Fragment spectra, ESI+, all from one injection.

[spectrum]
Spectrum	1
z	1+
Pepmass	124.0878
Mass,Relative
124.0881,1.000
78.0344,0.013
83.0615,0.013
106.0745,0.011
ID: Ion formula C6H10N3+; adduct and structure open. RT 776 s.
Peak assignments: 78.0344: C5H4N+; 83.0615: C4H7N2+; 124.0881: precursor

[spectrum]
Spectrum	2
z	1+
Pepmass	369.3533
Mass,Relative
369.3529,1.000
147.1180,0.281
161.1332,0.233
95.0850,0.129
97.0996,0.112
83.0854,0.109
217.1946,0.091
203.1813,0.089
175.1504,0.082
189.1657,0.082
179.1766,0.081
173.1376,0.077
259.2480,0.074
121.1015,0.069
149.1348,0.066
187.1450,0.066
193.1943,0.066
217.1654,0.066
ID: Ion formula C27H45+; adduct and structure open. RT 795 s.
Peak assignments: 83.0854: C6H11+; 95.0850: C7H11+; 121.1015: C9H13+; 147.1180: C11H15+; 149.1348: C11H17+; 161.1332: C12H17+; 175.1504: C13H19+; 189.1657: C14H21+; 193.1943: C14H25+; 203.1813: C15H23+; 217.1946: C16H25+; 369.3529: precursor
Ranked candidates: Cholesterol, CC(C)CCCC(C)C1CCC2C3CC=C4CC(O)CCC4(C)C3CCC12C as [M+H-H2O]+: 0.07; CC(C)=CCCC(C)C1CCC2C3CC=C4CCCCC4(C)C3CCC12C as [M+H]+: 0.06; 9,10-seco-5,7,10(19)-cholestatriene, C=C1CCCCC1=CC=C1CCCC2(C)C1CCC2C(C)CCCC(C)C as [M+H]+: 0.05; not listed: 0.82

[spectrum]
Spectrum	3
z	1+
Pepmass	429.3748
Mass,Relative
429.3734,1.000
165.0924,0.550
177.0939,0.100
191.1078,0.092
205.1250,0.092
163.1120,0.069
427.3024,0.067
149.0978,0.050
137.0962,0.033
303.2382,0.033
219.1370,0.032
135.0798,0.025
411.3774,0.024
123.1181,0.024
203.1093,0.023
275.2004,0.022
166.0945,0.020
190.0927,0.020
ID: Ion formula C29H49O2+; adduct and structure open. RT 776 s.
Peak assignments: 123.1181: C9H15+; 135.0798: C9H11O+; 137.0962: C9H13O+; 149.0978: C10H13O+; 163.1120: C11H15O+; 165.0924: C10H13O2+; 191.1078: C12H15O2+; 203.1093: C13H15O2+; 205.1250: C13H17O2+; 429.3734: precursor
Ranked candidates: Cc1c(C)c2c(c(C)c1O)C=CC(C)(CCCC(C)CCCC(C)CCCC(C)C)O2 as [M+H]+: 0.12; Tocopherylquinone, CC1=C(C)C(=O)C(CCC(C)(O)CCCC(C)CCCC(C)CCCC(C)C)=C(C)C1=O as [M+H-H2O]+: 0.09; Cc1c(C)c2c(c(C)c1O)CCC(C)(CCCC(C)CCCC(C)CCCC(C)(C)O)O2 as [M+H-H2O]+: 0.04; 13-hydroxy-alpha-tocopherol, Cc1c(C)c2c(c(C)c1O)CCC(C)(CCCC(C)CCCC(C)CCCC(C)CO)O2 as [M+H-H2O]+: 0.03; not listed: 0.72

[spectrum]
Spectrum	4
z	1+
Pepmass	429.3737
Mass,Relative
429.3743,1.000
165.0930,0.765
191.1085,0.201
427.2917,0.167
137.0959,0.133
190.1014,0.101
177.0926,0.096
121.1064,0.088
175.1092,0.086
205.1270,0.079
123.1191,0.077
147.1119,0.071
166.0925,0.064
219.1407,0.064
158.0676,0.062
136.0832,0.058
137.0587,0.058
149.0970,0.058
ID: Ion formula C29H49O2+; adduct and structure open. RT 812 s.
Peak assignments: 137.0959: C9H13O+; 149.0970: C10H13O+; 165.0930: C10H13O2+; 177.0926: C11H13O2+; 191.1085: C12H15O2+; 219.1407: C14H19O2+; 429.3743: precursor

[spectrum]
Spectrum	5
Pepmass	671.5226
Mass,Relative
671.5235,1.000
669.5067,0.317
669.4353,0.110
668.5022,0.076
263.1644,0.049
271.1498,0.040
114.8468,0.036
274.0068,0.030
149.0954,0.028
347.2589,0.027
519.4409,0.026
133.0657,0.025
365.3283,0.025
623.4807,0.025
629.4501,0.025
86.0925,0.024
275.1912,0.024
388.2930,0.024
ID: No annotation. RT 777 s.

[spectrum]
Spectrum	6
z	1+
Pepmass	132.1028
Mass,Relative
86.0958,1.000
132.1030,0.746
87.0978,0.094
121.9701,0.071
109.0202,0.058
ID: C6H14NO2+; most likely C6H13NO2 as [M+H]+. No structure assigned. Class: Carboxylic acids and derivatives. RT 844 s.
Peak assignments: 86.0958: C5H12N+; 132.1030: precursor
Ranked candidates for C6H13NO2 [M+H]+: Leucine, CC(C)CC(N)C(=O)O: 0.26; Isoleucine, CCC(C)C(N)C(=O)O: 0.08; not listed: 0.66

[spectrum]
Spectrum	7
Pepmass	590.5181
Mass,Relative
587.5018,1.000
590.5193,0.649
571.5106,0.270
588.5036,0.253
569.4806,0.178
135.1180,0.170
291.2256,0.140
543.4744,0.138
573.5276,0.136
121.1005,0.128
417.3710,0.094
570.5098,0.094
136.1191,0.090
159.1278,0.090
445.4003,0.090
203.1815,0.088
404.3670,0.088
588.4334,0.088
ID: Unassigned. RT 794 s.

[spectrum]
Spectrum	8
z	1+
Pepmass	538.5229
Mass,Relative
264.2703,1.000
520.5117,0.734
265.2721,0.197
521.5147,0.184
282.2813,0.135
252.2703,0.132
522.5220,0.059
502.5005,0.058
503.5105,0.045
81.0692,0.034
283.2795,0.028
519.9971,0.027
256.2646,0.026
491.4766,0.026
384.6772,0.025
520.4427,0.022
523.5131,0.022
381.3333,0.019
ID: Fragments are those of a ceramide. Mass fits Cer 18:1;O2/16:0, C34H67NO3, as [M+H]+. RT 826 s.
Peak assignments: 252.2703: C17H34N+; 264.2703: C18H34N+; 282.2813: C18H36NO+; 502.5005: C34H64NO+; 520.5117: C34H66NO2+

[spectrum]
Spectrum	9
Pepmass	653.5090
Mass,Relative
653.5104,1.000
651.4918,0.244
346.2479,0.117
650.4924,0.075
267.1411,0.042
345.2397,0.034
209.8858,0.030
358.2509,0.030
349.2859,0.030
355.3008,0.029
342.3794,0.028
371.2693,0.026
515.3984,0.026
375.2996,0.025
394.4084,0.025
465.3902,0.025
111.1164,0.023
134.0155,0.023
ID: Unknown. RT 802 s.

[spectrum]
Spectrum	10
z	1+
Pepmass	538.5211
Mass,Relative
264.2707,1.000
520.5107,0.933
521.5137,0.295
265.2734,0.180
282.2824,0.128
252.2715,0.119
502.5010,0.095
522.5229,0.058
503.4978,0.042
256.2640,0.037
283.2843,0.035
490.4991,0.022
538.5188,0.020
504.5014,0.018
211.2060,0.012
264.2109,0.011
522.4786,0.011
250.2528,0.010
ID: Cer 18:1;O2/16:0, C34H67NO3, [M+H]+; ceramide by its class-specific fragments. Double-bond positions are not determined. RT 828 s.
Peak assignments: 252.2715: C17H34N+; 264.2707: C18H34N+; 282.2824: C18H36NO+; 502.5010: C34H64NO+; 520.5107: C34H66NO2+; 538.5188: precursor

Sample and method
Sample origin: Mus musculus
Mass spectrometer: maXis
Study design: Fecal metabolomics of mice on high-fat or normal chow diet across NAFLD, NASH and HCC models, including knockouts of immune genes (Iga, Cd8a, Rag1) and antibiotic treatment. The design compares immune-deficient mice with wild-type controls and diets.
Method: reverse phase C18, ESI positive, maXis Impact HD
Material: feces
Health: obese, CD8KO
Time: 11 months
Extract: ethanol-water (9:1)
Genotype: Cd8a knockout
Antibiotics: none
Treatment: high-fat diet
Strain: C57Bl/6
Study: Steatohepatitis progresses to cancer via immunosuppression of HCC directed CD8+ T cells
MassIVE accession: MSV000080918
